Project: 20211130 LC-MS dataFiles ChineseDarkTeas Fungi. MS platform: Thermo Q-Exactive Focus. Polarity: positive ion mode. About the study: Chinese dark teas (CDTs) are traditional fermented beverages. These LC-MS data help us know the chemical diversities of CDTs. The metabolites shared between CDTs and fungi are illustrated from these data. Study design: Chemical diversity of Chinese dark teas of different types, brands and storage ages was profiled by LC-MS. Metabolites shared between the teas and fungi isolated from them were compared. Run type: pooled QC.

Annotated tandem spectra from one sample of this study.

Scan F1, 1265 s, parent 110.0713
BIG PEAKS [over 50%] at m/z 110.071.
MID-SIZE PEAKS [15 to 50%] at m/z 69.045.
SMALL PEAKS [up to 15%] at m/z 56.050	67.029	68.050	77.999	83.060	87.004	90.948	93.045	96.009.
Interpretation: The ion is C5H8N3+.
Fragment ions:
m/z 110.071 precursor
m/z 93.045 C5H5N2+ (loss of NH3)
m/z 83.060 C4H7N2+ (loss of HCN)
m/z 69.045 C3H5N2+ (loss of C2H3N)
m/z 68.050 C4H6N+ (loss of CH2N2)
m/z 67.029 C3H3N2+ (loss of C2H5N)
m/z 56.050 C3H6N+ (loss of C2H2N2)

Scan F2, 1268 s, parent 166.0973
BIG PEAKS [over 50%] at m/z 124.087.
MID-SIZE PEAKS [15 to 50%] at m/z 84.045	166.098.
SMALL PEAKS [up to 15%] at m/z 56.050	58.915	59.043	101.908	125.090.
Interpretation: Likely formula C8H11N3O ([M+H]+, ion C8H12N3O+). Class: Organonitrogen compounds.
Candidates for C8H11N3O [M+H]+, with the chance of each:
N-(4,6-dimethylpyrimidin-2-yl)acetamide, CC(=O)Nc1nc(C)cc(C)n1, p=0.05
N-(2,5-dimethylpyrimidin-4-yl)acetamide, CC(=O)Nc1nc(C)ncc1C (in silico), p=0.05
none of these, p=0.90
Fragment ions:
m/z 166.098 precursor
m/z 124.087 C6H10N3+ (loss of C2H2O)
m/z 84.045 C4H6NO+ (loss of C4H6N2)
m/z 56.050 C3H6N+

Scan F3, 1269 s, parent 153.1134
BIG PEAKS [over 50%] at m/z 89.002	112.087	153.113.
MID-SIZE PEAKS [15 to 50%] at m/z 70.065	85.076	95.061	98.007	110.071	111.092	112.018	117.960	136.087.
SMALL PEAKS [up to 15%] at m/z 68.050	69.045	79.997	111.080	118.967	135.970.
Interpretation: The ion is C7H13N4+.
Fragment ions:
m/z 153.113 precursor
m/z 136.087 C7H10N3+ (loss of NH3)
m/z 112.087 C5H10N3+ (loss of C2H3N)
m/z 111.092 C6H11N2+ (loss of CH2N2)
m/z 110.071 C5H8N3+ (loss of C2H5N)
m/z 95.061 C5H7N2+ (loss of C2H6N2)
m/z 85.076 C4H9N2+ (loss of C3H4N2)
m/z 70.065 C4H8N+ (loss of C3H5N3)
m/z 69.045 C3H5N2+ (loss of C4H8N2)
m/z 68.050 C4H6N+ (loss of C3H7N3)

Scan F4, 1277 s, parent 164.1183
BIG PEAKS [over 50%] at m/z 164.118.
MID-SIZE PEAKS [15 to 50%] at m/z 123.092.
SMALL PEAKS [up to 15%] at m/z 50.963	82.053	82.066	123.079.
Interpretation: The ion is C9H14N3+.
Fragment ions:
m/z 164.118 precursor
m/z 123.092 C7H11N2+ (loss of C2H3N)
m/z 123.079 C6H9N3+•
m/z 82.066 C5H8N+ (loss of C4H6N2)

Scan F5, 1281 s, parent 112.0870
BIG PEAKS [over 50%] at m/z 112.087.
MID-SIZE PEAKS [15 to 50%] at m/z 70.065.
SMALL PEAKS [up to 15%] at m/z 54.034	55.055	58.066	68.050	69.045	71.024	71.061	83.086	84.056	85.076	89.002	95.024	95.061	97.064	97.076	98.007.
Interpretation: The ion is C5H10N3+.
Fragment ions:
m/z 112.087 precursor
m/z 95.061 C5H7N2+ (loss of NH3)
m/z 85.076 C4H9N2+ (loss of HCN)
m/z 84.056 C3H6N3+ (loss of C2H4)
m/z 71.061 C3H7N2+ (loss of C2H3N)
m/z 70.065 C4H8N+ (loss of CH2N2)
m/z 69.045 C3H5N2+ (loss of C2H5N)
m/z 68.050 C4H6N+ (loss of CH4N2)
m/z 58.066 C3H8N+ (loss of C2H2N2)
m/z 55.055 C4H7+ (loss of CH3N3)
m/z 54.034 C3H4N+ (loss of C2H6N2)

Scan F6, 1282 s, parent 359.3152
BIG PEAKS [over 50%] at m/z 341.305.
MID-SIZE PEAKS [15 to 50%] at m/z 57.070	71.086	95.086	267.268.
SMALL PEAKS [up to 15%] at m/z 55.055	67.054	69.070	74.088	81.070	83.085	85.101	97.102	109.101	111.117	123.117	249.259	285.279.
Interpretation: [M+H]+ of C21H42O4. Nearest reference: MG 18:0; the fit is partial. Belongs to monoacylglycerol.
Fragment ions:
m/z 341.305 C21H41O3+ (loss of H2O)
m/z 285.279 C18H37O2+ (loss of C3H6O2)
m/z 267.268 C18H35O+ (loss of C3H8O3)
m/z 249.259 C18H33+
m/z 123.117 C9H15+
m/z 111.117 C8H15+
m/z 109.101 C8H13+
m/z 97.102 C7H13+
m/z 95.086 C7H11+
m/z 85.101 C6H13+
m/z 83.085 C6H11+
m/z 81.070 C6H9+
m/z 71.086 C5H11+
m/z 69.070 C5H9+
m/z 67.054 C5H7+
m/z 57.070 C4H9+
m/z 55.055 C4H7+

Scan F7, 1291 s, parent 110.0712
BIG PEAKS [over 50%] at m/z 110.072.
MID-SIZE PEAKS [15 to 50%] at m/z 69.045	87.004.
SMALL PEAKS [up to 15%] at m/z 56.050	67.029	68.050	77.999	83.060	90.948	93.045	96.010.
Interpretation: The ion is C5H8N3+.
Fragment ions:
m/z 110.072 precursor
m/z 93.045 C5H5N2+ (loss of NH3)
m/z 83.060 C4H7N2+ (loss of HCN)
m/z 69.045 C3H5N2+ (loss of C2H3N)
m/z 68.050 C4H6N+ (loss of CH2N2)

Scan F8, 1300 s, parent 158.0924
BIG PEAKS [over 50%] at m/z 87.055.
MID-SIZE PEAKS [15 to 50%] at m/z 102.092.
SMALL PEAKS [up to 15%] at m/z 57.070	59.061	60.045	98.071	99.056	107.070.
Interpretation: The ion is C6H12N3O2+.
Fragment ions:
m/z 102.092 C5H12NO+ (loss of CN2O)
m/z 99.056 C4H7N2O+ (loss of C2H5NO)
m/z 87.055 C3H7N2O+ (loss of C3H5NO)
m/z 60.045 C2H6NO+ (loss of C4H6N2O)
m/z 59.061 C2H7N2+ (loss of C4H5NO2)
m/z 57.070 C4H9+
